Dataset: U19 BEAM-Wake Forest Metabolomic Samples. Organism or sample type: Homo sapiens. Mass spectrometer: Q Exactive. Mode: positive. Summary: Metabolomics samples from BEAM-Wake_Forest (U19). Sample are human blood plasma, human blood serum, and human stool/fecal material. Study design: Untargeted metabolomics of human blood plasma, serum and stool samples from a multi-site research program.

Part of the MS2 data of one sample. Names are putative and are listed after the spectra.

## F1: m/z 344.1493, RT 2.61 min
strong (>30%): 301.1071 [C17H17O5+ (C2H5N lost)]
medium (5-30%): 155.0942 228.0782 [C14H12O3+•] 241.0862 [C15H13O3+ (C4H9NO2 lost)] 269.0806 [C16H13O4+ (C3H9NO lost)] 302.1104 344.1492 [C19H22NO5+ (precursor)]
weak (<5%): 91.8879 165.0209 188.9849 207.0313 227.0701 229.0814 240.0784 259.0259 270.0841 287.0916 313.1079
## F2: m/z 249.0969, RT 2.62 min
strong (>30%): 139.0030 157.0133 157.0496 [C7H9O4+ (C3H8O3 lost)] 185.0448 [C8H9O5+ (C2H8O2 lost)]
medium (5-30%): 105.0184 [C3H5O4+ (C7H12O3 lost)] 111.0078 [C5H3O3+ (C5H14O4 lost)] 115.0392 [C5H7O3+ (C5H10O4 lost)] 129.0185 [C5H5O4+ (C5H12O3 lost)] 133.0499 [C5H9O4+ (C5H8O3 lost)] 158.0529
weak (<5%): 68.9974 140.0063 158.0166 186.0482
## F3: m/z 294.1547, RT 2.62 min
strong (>30%): 59.0496 [C3H7O+] 103.0390 [C4H7O3+ (C8H17NO4 lost)] 117.0548 [C5H9O3+ (C7H15NO4 lost)]
medium (5-30%): 62.9821 87.0441 [C4H7O2+] 89.0596 [C4H9O2+] 90.9767 91.8883 101.0598 [C5H9O2+ (C7H15NO5 lost)] 103.0754 [C5H11O2+ (C7H13NO5 lost)] 105.0335 [C7H5O+ (C5H19NO6 lost)] 123.0805 [C8H11O+ (C4H13NO6 lost)] 157.0497 [C7H9O4+ (C5H15NO3 lost)] 158.9663 161.0810 [C7H13O4+ (C5H11NO3 lost)] 185.0446 208.8840 289.1896
## F4: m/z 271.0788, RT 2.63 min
strong (>30%): 271.0789 [C10H16NaO7+ (precursor)]
medium (5-30%): 225.0370 [C8H10NaO6+ (C2H6O lost)] 225.0735 [C9H14NaO5+ (CH2O2 lost)]
weak (<5%): 85.0285 [C4H5O2+ (C6H11NaO5 lost)] 91.8875 151.0005 [C5H4NaO4+ (C5H12O3 lost)] 153.0524 [C6H10NaO3+ (C4H6O4 lost)] 179.0318 [C7H8NaO4+ (C3H8O3 lost)] 183.0267 [C6H8NaO5+ (C4H8O2 lost)] 197.0427 [C7H10NaO5+ (C3H6O2 lost)] 226.0400 226.0770
## F5: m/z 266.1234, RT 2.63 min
strong (>30%): 139.0030 157.0496 [C7H9O4+ (C3H11NO3 lost)] 185.0448 [C8H9O5+ (C2H11NO2 lost)]
medium (5-30%): 129.0185 [C5H5O4+ (C5H15NO3 lost)] 133.0498 [C5H9O4+ (C5H11NO3 lost)] 157.0132 158.0529 203.0556 [C8H11O6+ (C2H9NO lost)] 203.0919 [C9H15O5+ (CH5NO2 lost)]
weak (<5%): 105.0184 115.0391 175.0604 186.0482 249.0975
## F6: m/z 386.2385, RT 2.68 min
strong (>30%): 89.0598 [C4H9O2+] 103.0391 [C4H7O3+]
medium (5-30%): 59.0496 [C3H7O+] 87.0442 [C4H7O2+] 103.0754 [C5H11O2+] 117.0548 [C5H9O3+] 133.0863 [C6H13O3+] 147.0654 [C6H11O4+] 147.1018 [C7H15O3+] 369.2121 [C16H33O9+ (NH3 lost)]
weak (<5%): 74.0966 101.0598 104.0424 161.0811 205.1437 235.1176 235.1538 300.2534
## F7: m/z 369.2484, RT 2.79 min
strong (>30%): 59.0496 [C3H7O+] 89.0597 [C4H9O2+] 133.0862 [C6H13O3+]
medium (5-30%): 73.0288 [C3H5O2+] 87.0440 [C4H7O2+] 90.0632 95.0856 [C7H11+] 101.0601 [C5H9O2+] 103.0754 [C5H11O2+] 109.1015 [C8H13+] 117.0548 [C5H9O3+] 123.1173 [C9H15+] 147.1020 [C7H15O3+] 147.1173 [C11H15+] 161.1324 [C12H17+]
weak (<5%): 81.0700 [C6H9+] 103.0391 [C4H7O3+] 191.1292
## F8: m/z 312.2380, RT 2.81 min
strong (>30%): 59.0496 [C3H7O+] 103.0754 [C5H11O2+] 120.0810
medium (5-30%): 101.0599 [C5H9O2+] 117.0911 [C6H13O2+ (C8H21NO4 lost)] 161.1172 [C8H17O3+ (C6H17NO3 lost)] 295.2115 [C14H31O6+ (NH3 lost)]
weak (<5%): 57.0339 60.0529 104.0787 115.0755 166.0864 175.1332 179.1281 219.1593 248.9008 296.2145

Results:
F1 (344.1493): Ion formula C19H22NO5+; adduct and structure open.
F2 (249.0969): C10H17O7+; most likely C10H16O7 as [M+H]+. No structure assigned. Class: Carboxylic acids and derivatives.
Structure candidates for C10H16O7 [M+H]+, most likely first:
5-ethoxy-3-ethoxycarbonyl-3-hydroxy-5-oxopentanoic acid, CCOC(=O)CC(O)(CC(=O)O)C(=O)OCC 0.30
CCOC(=O)CC(O)(CC(=O)OCC)C(=O)O 0.29
2-ethoxy-2-(2-ethoxy-2-oxoethyl)butanedioic acid, CCOC(=O)CC(CC(=O)O)(OCC)C(=O)O 0.05
not listed 0.36
F3 (294.1547): C12H24NO7+; most likely C12H20O7 as [M+NH4]+. No structure assigned.
Structure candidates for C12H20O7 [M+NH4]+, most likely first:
1,4,7,10,13-pentaoxacycloheptadecane-14,17-dione, O=C1CCC(=O)OCCOCCOCCOCCO1 0.07
CC1COCCOCC(C)OC(=O)COCC(=O)O1 0.06
not listed 0.87
F4 (271.0788): C10H16NaO7+; most likely C10H16O7 as [M+Na]+. No structure assigned. Class: Carboxylic acids and derivatives.
Structure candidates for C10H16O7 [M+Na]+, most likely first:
CCOC(=O)CC(O)(CC(=O)OCC)C(=O)O 0.40
5-ethoxy-3-ethoxycarbonyl-3-hydroxy-5-oxopentanoic acid, CCOC(=O)CC(O)(CC(=O)O)C(=O)OCC 0.18
not listed 0.42
F5 (266.1234): C10H20NO7+; most likely C10H16O7 as [M+NH4]+. No structure assigned.
Structure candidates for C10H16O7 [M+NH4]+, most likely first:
CCOC(=O)CC(O)(CC(=O)OCC)C(=O)O 0.24
5-ethoxy-3-ethoxycarbonyl-3-hydroxy-5-oxopentanoic acid, CCOC(=O)CC(O)(CC(=O)O)C(=O)OCC 0.18
2-ethoxy-3-(2-ethoxy-2-oxoethyl)butanedioic acid, CCOC(=O)CC(C(=O)O)C(OCC)C(=O)O 0.04
2-ethoxy-2-(2-ethoxy-2-oxoethyl)butanedioic acid, CCOC(=O)CC(CC(=O)O)(OCC)C(=O)O 0.03
not listed 0.51
F6 (386.2385): C16H36NO9+; most likely C16H32O9 as [M+NH4]+. No structure assigned. Class: Carboxylic acids and derivatives.
Structure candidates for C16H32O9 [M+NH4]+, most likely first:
COCCOCCOCCOCCOCCOCCOCC(=O)OC 0.50
COCCOCCOCCOCCOCCOCCOCCC(=O)O 0.08
not listed 0.42
F7 (369.2484): C17H37O8+; most likely C17H36O8 as [M+H]+. No structure assigned.
F8 (312.2380): Ion formula C14H34NO6+; adduct and structure open.
